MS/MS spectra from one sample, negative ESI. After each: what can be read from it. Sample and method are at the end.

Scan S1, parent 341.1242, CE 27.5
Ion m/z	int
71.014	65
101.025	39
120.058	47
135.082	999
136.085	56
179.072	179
Likely formula C16H22O8 ([M-H]-, ion C16H21O8-). Confidence 0.97.
Annotated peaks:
- m/z 71.014 C3H3O2-
- m/z 135.082 C9H11O-
- m/z 179.072 C10H11O3- (C6H10O5 lost)

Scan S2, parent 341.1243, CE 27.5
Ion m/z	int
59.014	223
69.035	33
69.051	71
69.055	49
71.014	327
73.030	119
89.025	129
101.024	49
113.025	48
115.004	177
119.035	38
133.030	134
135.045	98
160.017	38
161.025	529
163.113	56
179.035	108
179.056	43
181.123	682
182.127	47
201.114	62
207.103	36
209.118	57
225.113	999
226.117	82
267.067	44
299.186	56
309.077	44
Likely formula C16H22O8 ([M-H]-, ion C16H21O8-). Confidence 0.94.
Annotated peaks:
- m/z 59.014 C2H3O2-
- m/z 71.014 C3H3O2-
- m/z 73.030 C3H5O2-
- m/z 89.025 C3H5O3-
- m/z 101.024 C4H5O3-
- m/z 113.025 C5H5O3-
- m/z 115.004 C4H3O4-
- m/z 133.030 C8H5O2-
- m/z 135.045 C8H7O2-
- m/z 161.025 C9H5O3- (C7H16O5 lost)
- m/z 163.113 C11H15O- (C5H6O7 lost)
- m/z 179.035 C9H7O4- (C7H14O4 lost)
- m/z 179.056 C6H11O6- (C10H10O2 lost)
- m/z 181.123 C11H17O2- (C5H4O6 lost)
- m/z 201.114 C10H17O4- (C6H4O4 lost)
- m/z 209.118 C12H17O3- (C4H4O5 lost)
- m/z 225.113 C12H17O4- (C4H4O4 lost)

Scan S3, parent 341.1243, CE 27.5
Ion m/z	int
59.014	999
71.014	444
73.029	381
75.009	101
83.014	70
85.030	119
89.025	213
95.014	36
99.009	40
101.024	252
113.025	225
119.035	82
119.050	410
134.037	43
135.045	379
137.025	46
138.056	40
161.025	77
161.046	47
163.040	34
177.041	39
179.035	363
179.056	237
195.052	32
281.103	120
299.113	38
Level 3: related to the [M-H]- ion of Hydroxytyrosol 1-O-glucoside, OCC1OC(OCCc2ccc(O)c(O)c2)C(O)C(O)C1O, with +C2H2 (+26.0157 Da). Formula C16H22O8, [M-H]-. The scaffold is a hypothesis.
Annotated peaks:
- m/z 59.014 C2H3O2-
- m/z 71.014 C3H3O2-
- m/z 73.029 C3H5O2-
- m/z 83.014 C4H3O2-
- m/z 85.030 C4H5O2-
- m/z 89.025 C3H5O3-
- m/z 95.014 C5H3O2-
- m/z 99.009 C4H3O3-
- m/z 101.024 C4H5O3-
- m/z 113.025 C5H5O3-
- m/z 119.035 C4H7O4-
- m/z 135.045 C8H7O2-
- m/z 161.046 C6H9O5- (C10H12O3 lost)
- m/z 179.056 C6H11O6- (C10H10O2 lost)

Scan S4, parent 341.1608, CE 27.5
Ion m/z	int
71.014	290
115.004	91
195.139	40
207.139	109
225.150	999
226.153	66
Likely formula C17H26O7 ([M-H]-, ion C17H25O7-). Confidence 0.97.
Annotated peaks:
- m/z 71.014 C3H3O2-
- m/z 115.004 C4H3O4-
- m/z 195.139 C12H19O2- (C5H6O5 lost)
- m/z 207.139 C13H19O2- (C4H6O5 lost)
- m/z 225.150 C13H21O3- (C4H4O4 lost)

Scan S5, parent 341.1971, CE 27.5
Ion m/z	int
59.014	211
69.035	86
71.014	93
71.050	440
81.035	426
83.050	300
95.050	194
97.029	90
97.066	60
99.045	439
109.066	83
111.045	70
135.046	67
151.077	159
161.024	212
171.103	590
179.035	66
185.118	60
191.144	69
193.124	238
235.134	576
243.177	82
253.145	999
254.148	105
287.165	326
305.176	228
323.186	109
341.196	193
Likely formula C18H30O6 ([M-H]-, ion C18H29O6-). Confidence 0.98.
Annotated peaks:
- m/z 59.014 C2H3O2-
- m/z 69.035 C4H5O-
- m/z 71.014 C3H3O2-
- m/z 71.050 C4H7O-
- m/z 81.035 C5H5O-
- m/z 83.050 C5H7O-
- m/z 95.050 C6H7O-
- m/z 97.029 C5H5O2-
- m/z 97.066 C6H9O-
- m/z 99.045 C5H7O2-
- m/z 109.066 C7H9O-
- m/z 111.045 C6H7O2-
- m/z 135.046 C8H7O2-
- m/z 151.077 C9H11O2- (C9H18O4 lost)
- m/z 161.024 C9H5O3- (C9H24O3 lost)
- m/z 171.103 C9H15O3- (C9H14O3 lost)
- m/z 179.035 C9H7O4- (C9H22O2 lost)
- m/z 185.118 C10H17O3- (C8H12O3 lost)
- m/z 191.144 C13H19O- (C5H10O5 lost)
- m/z 193.124 C12H17O2- (C6H12O4 lost)
- m/z 235.134 C14H19O3- (C4H10O3 lost)
- m/z 243.177 C17H23O- (CH6O5 lost)
- m/z 253.145 C14H21O4- (C4H8O2 lost)
- m/z 287.165 C18H23O3- (3 H2O lost)
- m/z 305.176 C18H25O4- (2 H2O lost)
- m/z 341.196 C18H29O6- (precursor)

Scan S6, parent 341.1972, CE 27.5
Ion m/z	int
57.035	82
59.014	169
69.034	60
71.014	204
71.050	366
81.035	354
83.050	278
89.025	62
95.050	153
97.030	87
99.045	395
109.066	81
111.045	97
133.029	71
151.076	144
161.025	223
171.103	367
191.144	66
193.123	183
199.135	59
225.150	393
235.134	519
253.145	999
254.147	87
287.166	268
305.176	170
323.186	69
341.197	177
Likely formula C18H30O6 ([M-H]-, ion C18H29O6-). Confidence 0.97.
Annotated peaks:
- m/z 57.035 C3H5O-
- m/z 59.014 C2H3O2-
- m/z 69.034 C4H5O-
- m/z 71.014 C3H3O2-
- m/z 71.050 C4H7O-
- m/z 81.035 C5H5O-
- m/z 83.050 C5H7O-
- m/z 89.025 C3H5O3-
- m/z 95.050 C6H7O-
- m/z 97.030 C5H5O2-
- m/z 99.045 C5H7O2-
- m/z 109.066 C7H9O-
- m/z 111.045 C6H7O2-
- m/z 133.029 C8H5O2-
- m/z 151.076 C9H11O2- (C9H18O4 lost)
- m/z 161.025 C9H5O3- (C9H24O3 lost)
- m/z 171.103 C9H15O3- (C9H14O3 lost)
- m/z 191.144 C13H19O- (C5H10O5 lost)
- m/z 193.123 C12H17O2- (C6H12O4 lost)
- m/z 199.135 C11H19O3- (C7H10O3 lost)
- m/z 225.150 C13H21O3- (C5H8O3 lost)
- m/z 235.134 C14H19O3- (C4H10O3 lost)
- m/z 253.145 C14H21O4- (C4H8O2 lost)
- m/z 287.166 C18H23O3- (3 H2O lost)
- m/z 305.176 C18H25O4- (2 H2O lost)
- m/z 323.186 C18H27O5- (H2O lost)
- m/z 341.197 C18H29O6- (precursor)

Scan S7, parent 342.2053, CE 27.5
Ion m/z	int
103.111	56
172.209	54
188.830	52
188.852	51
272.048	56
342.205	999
Unknown.

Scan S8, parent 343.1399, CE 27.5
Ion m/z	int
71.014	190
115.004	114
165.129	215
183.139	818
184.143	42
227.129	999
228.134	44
Ion formula C16H23O8-; adduct and structure open. Confidence 1.00.
Annotated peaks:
- m/z 71.014 C3H3O2-
- m/z 115.004 C4H3O4-
- m/z 165.129 C11H17O- (C5H6O7 lost)
- m/z 183.139 C11H19O2- (C5H4O6 lost)
- m/z 227.129 C12H19O4- (C4H4O4 lost)

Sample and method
Study organism: Leonurus japonicus
Mass spectrometer: Q Exactive
Title: Reference metabolome of Leonurus japonicus, several tissues, redundant spectra removed
